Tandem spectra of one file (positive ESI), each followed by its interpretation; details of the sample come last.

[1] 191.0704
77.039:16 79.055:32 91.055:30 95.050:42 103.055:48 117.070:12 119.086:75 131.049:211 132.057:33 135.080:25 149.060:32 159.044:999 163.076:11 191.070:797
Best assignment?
Level 3: related to the [M+H-H2O]+ ion of Sinapyl alcohol, COc1cc(C=CCO)cc(OC)c1O, with -H2 (-2.0157 Da). (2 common, 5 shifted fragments) That gives C11H11O3+. The formula is firmer than the structure. Eluted at 155 s.
Peak assignments: 77.039 C6H5+ loss of C5H6O3 | 79.055 C6H7+ loss of C5H4O3 | 91.055 C7H7+ loss of C4H4O3 | 95.050 C6H7O+ loss of C5H4O2 | 103.055 C8H7+ loss of C3H4O3 | 117.070 C9H9+ loss of C2H2O3 | 119.086 C9H11+ loss of C2O3 | 131.049 C9H7O+ loss of C2H4O2 | 135.080 C9H11O+ loss of C2O2 | 149.060 C9H9O2+ loss of C2H2O | 159.044 C10H7O2+ loss of CH4O | 163.076 C10H11O2+ loss of CO | 191.070 C11H11O3+ precursor

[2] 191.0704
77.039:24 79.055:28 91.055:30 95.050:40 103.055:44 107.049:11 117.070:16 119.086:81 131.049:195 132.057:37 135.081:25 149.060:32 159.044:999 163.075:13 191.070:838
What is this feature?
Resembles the [M+H-H2O]+ spectrum of Sinapyl alcohol (COc1cc(C=CCO)cc(OC)c1O, m/z 193.0859); the precursor differs by -H2. (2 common, 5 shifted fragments) That gives C11H11O3+. The scaffold is a hypothesis. Eluted at 134 s.
Peak assignments: 77.039 C6H5+ loss of C5H6O3 | 79.055 C6H7+ loss of C5H4O3 | 91.055 C7H7+ loss of C4H4O3 | 95.050 C6H7O+ loss of C5H4O2 | 103.055 C8H7+ loss of C3H4O3 | 107.049 C7H7O+ loss of C4H4O2 | 117.070 C9H9+ loss of C2H2O3 | 119.086 C9H11+ loss of C2O3 | 131.049 C9H7O+ loss of C2H4O2 | 135.081 C9H11O+ loss of C2O2 | 149.060 C9H9O2+ loss of C2H2O | 159.044 C10H7O2+ loss of CH4O | 163.075 C10H11O2+ loss of CO | 191.070 C11H11O3+ precursor

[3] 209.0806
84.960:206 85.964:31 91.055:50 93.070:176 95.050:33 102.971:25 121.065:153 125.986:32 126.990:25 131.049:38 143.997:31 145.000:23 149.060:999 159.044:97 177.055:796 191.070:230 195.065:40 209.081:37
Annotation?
Ion formula C11H13O4+; adduct and structure open. Estimated probability 1.00. Eluted at 198 s.
Peak assignments: 91.055 C7H7+ loss of C4H6O4 | 93.070 C7H9+ loss of C4H4O4 | 121.065 C8H9O+ loss of C3H4O3 | 149.060 C9H9O2+ loss of C2H4O2 | 159.044 C10H7O2+ loss of CH6O2 | 177.055 C10H9O3+ loss of CH4O | 191.070 C11H11O3+ loss of H2O | 195.065 C10H11O4+ loss of CH2 | 209.081 C11H13O4+ precursor

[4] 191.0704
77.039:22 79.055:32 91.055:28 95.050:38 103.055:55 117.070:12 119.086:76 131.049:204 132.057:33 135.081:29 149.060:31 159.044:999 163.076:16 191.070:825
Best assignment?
Level 3: related to the [M+H-H2O]+ ion of Sinapyl alcohol, COc1cc(C=CCO)cc(OC)c1O, with -H2 (-2.0157 Da). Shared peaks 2, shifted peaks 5. That gives C11H11O3+. The scaffold is a hypothesis. Eluted at 139 s.
Peak assignments: 77.039 C6H5+ loss of C5H6O3 | 79.055 C6H7+ loss of C5H4O3 | 91.055 C7H7+ loss of C4H4O3 | 95.050 C6H7O+ loss of C5H4O2 | 103.055 C8H7+ loss of C3H4O3 | 117.070 C9H9+ loss of C2H2O3 | 119.086 C9H11+ loss of C2O3 | 131.049 C9H7O+ loss of C2H4O2 | 135.081 C9H11O+ loss of C2O2 | 149.060 C9H9O2+ loss of C2H2O | 159.044 C10H7O2+ loss of CH4O | 163.076 C10H11O2+ loss of CO | 191.070 C11H11O3+ precursor

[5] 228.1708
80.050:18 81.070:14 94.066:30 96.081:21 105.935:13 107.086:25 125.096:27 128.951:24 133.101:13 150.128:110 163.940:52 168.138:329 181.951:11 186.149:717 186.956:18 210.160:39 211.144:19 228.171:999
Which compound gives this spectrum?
Tentative composition C11H22N3O2+. Estimated probability 0.69. Eluted at 117 s.
Peak assignments: 94.066 C6H8N+ loss of C5H14N2O2 | 150.128 C10H16N+ loss of CH6N2O2 | 168.138 C10H18NO+ loss of CH4N2O | 186.149 C10H20NO2+ loss of CH2N2 | 210.160 C11H20N3O+ loss of H2O | 228.171 C11H22N3O2+ precursor

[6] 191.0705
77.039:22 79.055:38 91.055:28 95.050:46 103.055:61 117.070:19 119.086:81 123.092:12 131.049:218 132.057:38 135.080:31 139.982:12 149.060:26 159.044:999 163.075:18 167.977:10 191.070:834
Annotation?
Level 3: related to the [M+H-H2O]+ ion of Sinapyl alcohol, COc1cc(C=CCO)cc(OC)c1O, with -H2 (-2.0157 Da). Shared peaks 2, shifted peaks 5. Ion formula C11H11O3+. The link is tentative. Eluted at 181 s.
Peak assignments: 77.039 C6H5+ loss of C5H6O3 | 79.055 C6H7+ loss of C5H4O3 | 91.055 C7H7+ loss of C4H4O3 | 95.050 C6H7O+ loss of C5H4O2 | 103.055 C8H7+ loss of C3H4O3 | 117.070 C9H9+ loss of C2H2O3 | 119.086 C9H11+ loss of C2O3 | 131.049 C9H7O+ loss of C2H4O2 | 135.080 C9H11O+ loss of C2O2 | 149.060 C9H9O2+ loss of C2H2O | 159.044 C10H7O2+ loss of CH4O | 163.075 C10H11O2+ loss of CO | 191.070 C11H11O3+ precursor

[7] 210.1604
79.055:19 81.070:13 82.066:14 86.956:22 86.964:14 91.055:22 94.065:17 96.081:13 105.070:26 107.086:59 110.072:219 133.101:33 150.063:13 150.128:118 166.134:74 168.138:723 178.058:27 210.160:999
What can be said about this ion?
Ion formula C11H20N3O+; adduct and structure open. Estimated probability 0.98. Eluted at 186 s.
Peak assignments: 107.086 C8H11+ loss of C3H9N3O | 110.072 C5H8N3+ loss of C6H12O | 133.101 C10H13+ loss of CH7N3O | 150.128 C10H16N+ loss of CH4N2O | 166.134 C9H16N3+ loss of C2H4O | 168.138 C10H18NO+ loss of CH2N2 | 210.160 C11H20N3O+ precursor

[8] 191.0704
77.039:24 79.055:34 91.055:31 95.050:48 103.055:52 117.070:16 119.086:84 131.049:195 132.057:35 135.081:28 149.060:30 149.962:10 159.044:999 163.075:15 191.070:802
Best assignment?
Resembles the [M+H-H2O]+ spectrum of Sinapyl alcohol (COc1cc(C=CCO)cc(OC)c1O, m/z 193.0859); the precursor differs by -H2. (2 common, 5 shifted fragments) Ion formula C11H11O3+. The formula is firmer than the structure. Eluted at 129 s.
Peak assignments: 77.039 C6H5+ loss of C5H6O3 | 79.055 C6H7+ loss of C5H4O3 | 91.055 C7H7+ loss of C4H4O3 | 95.050 C6H7O+ loss of C5H4O2 | 103.055 C8H7+ loss of C3H4O3 | 117.070 C9H9+ loss of C2H2O3 | 119.086 C9H11+ loss of C2O3 | 131.049 C9H7O+ loss of C2H4O2 | 135.081 C9H11O+ loss of C2O2 | 149.060 C9H9O2+ loss of C2H2O | 159.044 C10H7O2+ loss of CH4O | 163.075 C10H11O2+ loss of CO | 191.070 C11H11O3+ precursor

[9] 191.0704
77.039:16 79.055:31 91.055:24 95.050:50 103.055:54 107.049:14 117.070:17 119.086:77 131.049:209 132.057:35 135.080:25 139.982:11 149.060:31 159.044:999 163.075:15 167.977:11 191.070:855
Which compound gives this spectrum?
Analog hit: Sinapyl alcohol | COc1cc(C=CCO)cc(OC)c1O | [M+H-H2O]+ | delta -2.0157 | -H2. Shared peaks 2, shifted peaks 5. Ion formula C11H11O3+. The formula is firmer than the structure. Possibly an in-source product of scan 3. Eluted at 197 s.
Peak assignments: 77.039 C6H5+ loss of C5H6O3 | 79.055 C6H7+ loss of C5H4O3 | 91.055 C7H7+ loss of C4H4O3 | 95.050 C6H7O+ loss of C5H4O2 | 103.055 C8H7+ loss of C3H4O3 | 107.049 C7H7O+ loss of C4H4O2 | 117.070 C9H9+ loss of C2H2O3 | 119.086 C9H11+ loss of C2O3 | 131.049 C9H7O+ loss of C2H4O2 | 135.080 C9H11O+ loss of C2O2 | 149.060 C9H9O2+ loss of C2H2O | 159.044 C10H7O2+ loss of CH4O | 163.075 C10H11O2+ loss of CO | 191.070 C11H11O3+ precursor

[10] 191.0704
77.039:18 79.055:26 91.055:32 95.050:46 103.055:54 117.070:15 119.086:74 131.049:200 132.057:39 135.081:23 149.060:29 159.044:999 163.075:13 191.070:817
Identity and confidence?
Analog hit: Sinapyl alcohol | COc1cc(C=CCO)cc(OC)c1O | [M+H-H2O]+ | delta -2.0157 | -H2. 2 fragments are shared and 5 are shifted. Ion formula C11H11O3+. The link is tentative. Eluted at 114 s.
Peak assignments: 77.039 C6H5+ loss of C5H6O3 | 79.055 C6H7+ loss of C5H4O3 | 91.055 C7H7+ loss of C4H4O3 | 95.050 C6H7O+ loss of C5H4O2 | 103.055 C8H7+ loss of C3H4O3 | 117.070 C9H9+ loss of C2H2O3 | 119.086 C9H11+ loss of C2O3 | 131.049 C9H7O+ loss of C2H4O2 | 135.081 C9H11O+ loss of C2O2 | 149.060 C9H9O2+ loss of C2H2O | 159.044 C10H7O2+ loss of CH4O | 163.075 C10H11O2+ loss of CO | 191.070 C11H11O3+ precursor

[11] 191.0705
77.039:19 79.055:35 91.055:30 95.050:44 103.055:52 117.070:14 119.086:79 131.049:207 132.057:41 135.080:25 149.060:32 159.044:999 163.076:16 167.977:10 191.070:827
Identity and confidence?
Level 3: related to the [M+H-H2O]+ ion of Sinapyl alcohol, COc1cc(C=CCO)cc(OC)c1O, with -H2 (-2.0157 Da). 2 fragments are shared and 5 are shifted. That gives C11H11O3+. The scaffold is a hypothesis. Eluted at 166 s.
Peak assignments: 77.039 C6H5+ loss of C5H6O3 | 79.055 C6H7+ loss of C5H4O3 | 91.055 C7H7+ loss of C4H4O3 | 95.050 C6H7O+ loss of C5H4O2 | 103.055 C8H7+ loss of C3H4O3 | 117.070 C9H9+ loss of C2H2O3 | 119.086 C9H11+ loss of C2O3 | 131.049 C9H7O+ loss of C2H4O2 | 135.080 C9H11O+ loss of C2O2 | 149.060 C9H9O2+ loss of C2H2O | 159.044 C10H7O2+ loss of CH4O | 163.076 C10H11O2+ loss of CO | 191.070 C11H11O3+ precursor

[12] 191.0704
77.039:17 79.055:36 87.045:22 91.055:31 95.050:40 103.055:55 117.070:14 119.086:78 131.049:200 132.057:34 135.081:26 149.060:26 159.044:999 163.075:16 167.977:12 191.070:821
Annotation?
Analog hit: Sinapyl alcohol | COc1cc(C=CCO)cc(OC)c1O | [M+H-H2O]+ | delta -2.0157 | -H2. 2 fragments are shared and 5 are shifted. Ion formula C11H11O3+. Treat the relationship as a lead only. Eluted at 171 s.
Peak assignments: 77.039 C6H5+ loss of C5H6O3 | 79.055 C6H7+ loss of C5H4O3 | 91.055 C7H7+ loss of C4H4O3 | 95.050 C6H7O+ loss of C5H4O2 | 103.055 C8H7+ loss of C3H4O3 | 117.070 C9H9+ loss of C2H2O3 | 119.086 C9H11+ loss of C2O3 | 131.049 C9H7O+ loss of C2H4O2 | 135.081 C9H11O+ loss of C2O2 | 149.060 C9H9O2+ loss of C2H2O | 159.044 C10H7O2+ loss of CH4O | 163.075 C10H11O2+ loss of CO | 191.070 C11H11O3+ precursor

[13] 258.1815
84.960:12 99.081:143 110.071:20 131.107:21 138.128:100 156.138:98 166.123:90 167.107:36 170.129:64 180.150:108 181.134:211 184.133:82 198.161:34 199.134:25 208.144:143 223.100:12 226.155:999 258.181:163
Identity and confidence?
C12H24N3O3+; most likely C12H23N3O3 as [M+H]+. No structure assigned. Estimated probability 0.75. Eluted at 188 s.
Peak assignments: 99.081 C6H11O+ loss of C6H13N3O2 | 138.128 C9H16N+ loss of C3H8N2O3 | 156.138 C9H18NO+ loss of C3H6N2O2 | 166.123 C10H16NO+ loss of C2H8N2O2 | 170.129 C8H16N3O+ loss of C4H8O2 | 180.150 C10H18N3+ loss of C2H6O3 | 181.134 C10H17N2O+ loss of C2H7NO2 | 184.133 C10H18NO2+ loss of C2H6N2O | 208.144 C11H18N3O+ loss of CH6O2 | 226.155 C11H20N3O2+ loss of CH4O | 258.181 C12H24N3O3+ precursor

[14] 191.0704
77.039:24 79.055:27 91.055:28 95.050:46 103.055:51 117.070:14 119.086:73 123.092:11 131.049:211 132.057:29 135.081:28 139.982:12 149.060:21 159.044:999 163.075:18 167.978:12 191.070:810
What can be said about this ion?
Level 3: related to the [M+H-H2O]+ ion of Sinapyl alcohol, COc1cc(C=CCO)cc(OC)c1O, with -H2 (-2.0157 Da). (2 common, 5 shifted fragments) That gives C11H11O3+. Treat the relationship as a lead only. Eluted at 192 s.
Peak assignments: 77.039 C6H5+ loss of C5H6O3 | 79.055 C6H7+ loss of C5H4O3 | 91.055 C7H7+ loss of C4H4O3 | 95.050 C6H7O+ loss of C5H4O2 | 103.055 C8H7+ loss of C3H4O3 | 117.070 C9H9+ loss of C2H2O3 | 119.086 C9H11+ loss of C2O3 | 131.049 C9H7O+ loss of C2H4O2 | 135.081 C9H11O+ loss of C2O2 | 149.060 C9H9O2+ loss of C2H2O | 159.044 C10H7O2+ loss of CH4O | 163.075 C10H11O2+ loss of CO | 191.070 C11H11O3+ precursor

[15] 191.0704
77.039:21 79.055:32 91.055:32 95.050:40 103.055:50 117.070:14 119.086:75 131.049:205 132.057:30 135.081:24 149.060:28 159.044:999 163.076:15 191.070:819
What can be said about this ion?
Level 3: related to the [M+H-H2O]+ ion of Sinapyl alcohol, COc1cc(C=CCO)cc(OC)c1O, with -H2 (-2.0157 Da). 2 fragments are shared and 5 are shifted. That gives C11H11O3+. The formula is firmer than the structure. Eluted at 150 s.
Peak assignments: 77.039 C6H5+ loss of C5H6O3 | 79.055 C6H7+ loss of C5H4O3 | 91.055 C7H7+ loss of C4H4O3 | 95.050 C6H7O+ loss of C5H4O2 | 103.055 C8H7+ loss of C3H4O3 | 117.070 C9H9+ loss of C2H2O3 | 119.086 C9H11+ loss of C2O3 | 131.049 C9H7O+ loss of C2H4O2 | 135.081 C9H11O+ loss of C2O2 | 149.060 C9H9O2+ loss of C2H2O | 159.044 C10H7O2+ loss of CH4O | 163.076 C10H11O2+ loss of CO | 191.070 C11H11O3+ precursor

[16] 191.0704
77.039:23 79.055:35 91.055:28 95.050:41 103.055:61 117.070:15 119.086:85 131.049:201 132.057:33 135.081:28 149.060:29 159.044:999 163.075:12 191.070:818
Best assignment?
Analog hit: Sinapyl alcohol | COc1cc(C=CCO)cc(OC)c1O | [M+H-H2O]+ | delta -2.0157 | -H2. 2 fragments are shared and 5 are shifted. That gives C11H11O3+. The scaffold is a hypothesis. Eluted at 119 s.
Peak assignments: 77.039 C6H5+ loss of C5H6O3 | 79.055 C6H7+ loss of C5H4O3 | 91.055 C7H7+ loss of C4H4O3 | 95.050 C6H7O+ loss of C5H4O2 | 103.055 C8H7+ loss of C3H4O3 | 117.070 C9H9+ loss of C2H2O3 | 119.086 C9H11+ loss of C2O3 | 131.049 C9H7O+ loss of C2H4O2 | 135.081 C9H11O+ loss of C2O2 | 149.060 C9H9O2+ loss of C2H2O | 159.044 C10H7O2+ loss of CH4O | 163.075 C10H11O2+ loss of CO | 191.070 C11H11O3+ precursor

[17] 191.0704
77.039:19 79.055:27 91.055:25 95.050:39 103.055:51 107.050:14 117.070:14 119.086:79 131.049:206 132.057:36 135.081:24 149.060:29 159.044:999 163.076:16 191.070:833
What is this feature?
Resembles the [M+H-H2O]+ spectrum of Sinapyl alcohol (COc1cc(C=CCO)cc(OC)c1O, m/z 193.0859); the precursor differs by -H2. (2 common, 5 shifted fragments) That gives C11H11O3+. The scaffold is a hypothesis. Eluted at 176 s.
Peak assignments: 77.039 C6H5+ loss of C5H6O3 | 79.055 C6H7+ loss of C5H4O3 | 91.055 C7H7+ loss of C4H4O3 | 95.050 C6H7O+ loss of C5H4O2 | 103.055 C8H7+ loss of C3H4O3 | 107.050 C7H7O+ loss of C4H4O2 | 117.070 C9H9+ loss of C2H2O3 | 119.086 C9H11+ loss of C2O3 | 131.049 C9H7O+ loss of C2H4O2 | 135.081 C9H11O+ loss of C2O2 | 149.060 C9H9O2+ loss of C2H2O | 159.044 C10H7O2+ loss of CH4O | 163.076 C10H11O2+ loss of CO | 191.070 C11H11O3+ precursor

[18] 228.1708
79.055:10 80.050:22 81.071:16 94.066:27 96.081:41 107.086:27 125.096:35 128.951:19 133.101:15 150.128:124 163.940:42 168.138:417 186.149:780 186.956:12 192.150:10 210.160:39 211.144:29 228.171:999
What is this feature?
Tentative composition C11H22N3O2+. Estimated probability 0.69. Eluted at 107 s.
Peak assignments: 96.081 C6H10N+ loss of C5H12N2O2 | 125.096 C8H13O+ loss of C3H9N3O | 150.128 C10H16N+ loss of CH6N2O2 | 168.138 C10H18NO+ loss of CH4N2O | 186.149 C10H20NO2+ loss of CH2N2 | 210.160 C11H20N3O+ loss of H2O | 228.171 C11H22N3O2+ precursor

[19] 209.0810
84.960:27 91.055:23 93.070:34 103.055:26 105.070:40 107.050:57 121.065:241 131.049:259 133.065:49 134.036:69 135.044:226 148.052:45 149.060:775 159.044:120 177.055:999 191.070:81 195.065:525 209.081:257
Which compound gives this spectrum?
Ion formula C11H13O4+; adduct and structure open. Possibly formed in the source. Estimated probability 1.00. Eluted at 168 s.
Peak assignments: 105.070 C8H9+ loss of C3H4O4 | 107.050 C7H7O+ loss of C4H6O3 | 121.065 C8H9O+ loss of C3H4O3 | 131.049 C9H7O+ loss of C2H6O3 | 133.065 C9H9O+ loss of C2H4O3 | 135.044 C8H7O2+ loss of C3H6O2 | 149.060 C9H9O2+ loss of C2H4O2 | 159.044 C10H7O2+ loss of CH6O2 | 177.055 C10H9O3+ loss of CH4O | 191.070 C11H11O3+ loss of H2O | 195.065 C10H11O4+ loss of CH2 | 209.081 C11H13O4+ precursor

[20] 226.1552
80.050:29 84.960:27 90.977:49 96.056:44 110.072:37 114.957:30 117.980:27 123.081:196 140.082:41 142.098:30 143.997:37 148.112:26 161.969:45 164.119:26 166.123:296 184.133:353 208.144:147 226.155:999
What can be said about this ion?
Ion formula C11H20N3O2+; adduct and structure open. Estimated probability 0.99. Eluted at 150 s.
Peak assignments: 80.050 C5H6N+ loss of C6H14N2O2 | 96.056 C4H6N3+ loss of C7H14O2 | 110.072 C5H8N3+ loss of C6H12O2 | 123.081 C8H11O+ loss of C3H9N3O | 140.082 C6H10N3O+ loss of C5H10O | 142.098 C6H12N3O+ loss of C5H8O | 148.112 C10H14N+ loss of CH6N2O2 | 164.119 C9H14N3+ loss of C2H6O2 | 166.123 C10H16NO+ loss of CH4N2O | 184.133 C10H18NO2+ loss of CH2N2 | 208.144 C11H18N3O+ loss of H2O | 226.155 C11H20N3O2+ precursor

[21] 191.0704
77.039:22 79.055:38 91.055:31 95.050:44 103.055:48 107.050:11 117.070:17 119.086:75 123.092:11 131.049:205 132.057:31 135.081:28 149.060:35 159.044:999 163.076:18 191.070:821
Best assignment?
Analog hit: Sinapyl alcohol | COc1cc(C=CCO)cc(OC)c1O | [M+H-H2O]+ | delta -2.0157 | -H2. 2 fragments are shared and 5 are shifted. Ion formula C11H11O3+. The link is tentative. Eluted at 186 s.
Peak assignments: 77.039 C6H5+ loss of C5H6O3 | 79.055 C6H7+ loss of C5H4O3 | 91.055 C7H7+ loss of C4H4O3 | 95.050 C6H7O+ loss of C5H4O2 | 103.055 C8H7+ loss of C3H4O3 | 107.050 C7H7O+ loss of C4H4O2 | 117.070 C9H9+ loss of C2H2O3 | 119.086 C9H11+ loss of C2O3 | 131.049 C9H7O+ loss of C2H4O2 | 135.081 C9H11O+ loss of C2O2 | 149.060 C9H9O2+ loss of C2H2O | 159.044 C10H7O2+ loss of CH4O | 163.076 C10H11O2+ loss of CO | 191.070 C11H11O3+ precursor

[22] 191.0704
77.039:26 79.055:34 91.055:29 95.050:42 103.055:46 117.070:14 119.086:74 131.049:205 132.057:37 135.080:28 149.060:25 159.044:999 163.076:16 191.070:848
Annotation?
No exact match. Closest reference: Sinapyl alcohol, COc1cc(C=CCO)cc(OC)c1O ([M+H-H2O]+ 193.0859), shifted by -2.0157 (-H2). 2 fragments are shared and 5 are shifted. Ion formula C11H11O3+. The link is tentative. Eluted at 145 s.
Peak assignments: 77.039 C6H5+ loss of C5H6O3 | 79.055 C6H7+ loss of C5H4O3 | 91.055 C7H7+ loss of C4H4O3 | 95.050 C6H7O+ loss of C5H4O2 | 103.055 C8H7+ loss of C3H4O3 | 117.070 C9H9+ loss of C2H2O3 | 119.086 C9H11+ loss of C2O3 | 131.049 C9H7O+ loss of C2H4O2 | 135.080 C9H11O+ loss of C2O2 | 149.060 C9H9O2+ loss of C2H2O | 159.044 C10H7O2+ loss of CH4O | 163.076 C10H11O2+ loss of CO | 191.070 C11H11O3+ precursor

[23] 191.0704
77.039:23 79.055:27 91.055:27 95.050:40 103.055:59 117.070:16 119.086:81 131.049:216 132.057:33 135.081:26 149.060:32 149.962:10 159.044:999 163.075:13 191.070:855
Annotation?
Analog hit: Sinapyl alcohol | COc1cc(C=CCO)cc(OC)c1O | [M+H-H2O]+ | delta -2.0157 | -H2. 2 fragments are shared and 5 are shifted. Ion formula C11H11O3+. The formula is firmer than the structure. Eluted at 109 s.
Peak assignments: 77.039 C6H5+ loss of C5H6O3 | 79.055 C6H7+ loss of C5H4O3 | 91.055 C7H7+ loss of C4H4O3 | 95.050 C6H7O+ loss of C5H4O2 | 103.055 C8H7+ loss of C3H4O3 | 117.070 C9H9+ loss of C2H2O3 | 119.086 C9H11+ loss of C2O3 | 131.049 C9H7O+ loss of C2H4O2 | 135.081 C9H11O+ loss of C2O2 | 149.060 C9H9O2+ loss of C2H2O | 159.044 C10H7O2+ loss of CH4O | 163.075 C10H11O2+ loss of CO | 191.070 C11H11O3+ precursor

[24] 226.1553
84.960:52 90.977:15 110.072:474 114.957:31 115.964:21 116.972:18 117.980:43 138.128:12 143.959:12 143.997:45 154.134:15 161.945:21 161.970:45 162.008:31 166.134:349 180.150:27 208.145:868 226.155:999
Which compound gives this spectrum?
C11H20N3O2+; most likely C11H19N3O2 as [M+H]+. No structure assigned. Estimated probability 0.95. Eluted at 188 s.
Peak assignments: 110.072 C5H8N3+ loss of C6H12O2 | 166.134 C9H16N3+ loss of C2H4O2 | 208.145 C11H18N3O+ loss of H2O | 226.155 C11H20N3O2+ precursor

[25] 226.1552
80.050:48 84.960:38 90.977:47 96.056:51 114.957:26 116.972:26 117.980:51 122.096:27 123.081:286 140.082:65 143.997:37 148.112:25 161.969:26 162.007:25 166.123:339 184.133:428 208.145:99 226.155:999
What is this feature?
Ion formula C11H20N3O2+; adduct and structure open. Estimated probability 0.99. Eluted at 145 s.
Peak assignments: 80.050 C5H6N+ loss of C6H14N2O2 | 96.056 C4H6N3+ loss of C7H14O2 | 122.096 C8H12N+ loss of C3H8N2O2 | 123.081 C8H11O+ loss of C3H9N3O | 140.082 C6H10N3O+ loss of C5H10O | 148.112 C10H14N+ loss of CH6N2O2 | 166.123 C10H16NO+ loss of CH4N2O | 184.133 C10H18NO2+ loss of CH2N2 | 208.145 C11H18N3O+ loss of H2O | 226.155 C11H20N3O2+ precursor

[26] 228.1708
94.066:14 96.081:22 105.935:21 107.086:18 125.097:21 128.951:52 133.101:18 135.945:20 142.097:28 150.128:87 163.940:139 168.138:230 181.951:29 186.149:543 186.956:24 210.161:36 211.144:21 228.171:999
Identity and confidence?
Tentative composition C11H22N3O2+. Estimated probability 0.69. Eluted at 123 s.
Peak assignments: 96.081 C6H10N+ loss of C5H12N2O2 | 142.097 C6H12N3O+ loss of C5H10O | 150.128 C10H16N+ loss of CH6N2O2 | 168.138 C10H18NO+ loss of CH4N2O | 186.149 C10H20NO2+ loss of CH2N2 | 210.161 C11H20N3O+ loss of H2O | 228.171 C11H22N3O2+ precursor

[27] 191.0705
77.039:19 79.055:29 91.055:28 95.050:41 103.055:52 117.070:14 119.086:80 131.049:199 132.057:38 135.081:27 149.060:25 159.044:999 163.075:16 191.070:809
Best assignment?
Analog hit: Sinapyl alcohol | COc1cc(C=CCO)cc(OC)c1O | [M+H-H2O]+ | delta -2.0157 | -H2. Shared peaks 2, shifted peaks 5. Ion formula C11H11O3+. Treat the relationship as a lead only. Eluted at 160 s.
Peak assignments: 77.039 C6H5+ loss of C5H6O3 | 79.055 C6H7+ loss of C5H4O3 | 91.055 C7H7+ loss of C4H4O3 | 95.050 C6H7O+ loss of C5H4O2 | 103.055 C8H7+ loss of C3H4O3 | 117.070 C9H9+ loss of C2H2O3 | 119.086 C9H11+ loss of C2O3 | 131.049 C9H7O+ loss of C2H4O2 | 135.081 C9H11O+ loss of C2O2 | 149.060 C9H9O2+ loss of C2H2O | 159.044 C10H7O2+ loss of CH4O | 163.075 C10H11O2+ loss of CO | 191.070 C11H11O3+ precursor

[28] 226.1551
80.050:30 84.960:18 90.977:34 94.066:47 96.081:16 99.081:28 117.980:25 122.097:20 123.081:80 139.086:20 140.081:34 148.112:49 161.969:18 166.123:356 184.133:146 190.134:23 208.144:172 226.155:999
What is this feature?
C11H20N3O2+; most likely C11H19N3O2 as [M+H]+. No structure assigned. Estimated probability 0.81. Eluted at 124 s.
Peak assignments: 80.050 C5H6N+ loss of C6H14N2O2 | 94.066 C6H8N+ loss of C5H12N2O2 | 96.081 C6H10N+ loss of C5H10N2O2 | 99.081 C6H11O+ loss of C5H9N3O | 122.097 C8H12N+ loss of C3H8N2O2 | 123.081 C8H11O+ loss of C3H9N3O | 139.086 C7H11N2O+ loss of C4H9NO | 140.081 C6H10N3O+ loss of C5H10O | 148.112 C10H14N+ loss of CH6N2O2 | 166.123 C10H16NO+ loss of CH4N2O | 184.133 C10H18NO2+ loss of CH2N2 | 190.134 C11H16N3+ loss of 2 H2O | 208.144 C11H18N3O+ loss of H2O | 226.155 C11H20N3O2+ precursor

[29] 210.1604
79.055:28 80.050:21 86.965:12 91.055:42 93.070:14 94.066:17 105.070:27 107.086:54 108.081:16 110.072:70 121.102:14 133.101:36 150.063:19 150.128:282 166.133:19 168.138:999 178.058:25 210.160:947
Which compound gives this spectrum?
Ion formula C11H20N3O+; adduct and structure open. Estimated probability 0.98. Eluted at 181 s.
Peak assignments: 91.055 C7H7+ loss of C4H13N3O | 107.086 C8H11+ loss of C3H9N3O | 110.072 C5H8N3+ loss of C6H12O | 150.128 C10H16N+ loss of CH4N2O | 168.138 C10H18NO+ loss of CH2N2 | 210.160 C11H20N3O+ precursor

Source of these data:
Sample origin: Stachytarpheta cayennensis
Acquired on: Q Exactive
Extract: methanol-water (4:1)
Material: plant
Method: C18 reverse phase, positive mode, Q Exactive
Latitude and longitude as deposited: 21.64 N, 158.07 W
Dataset: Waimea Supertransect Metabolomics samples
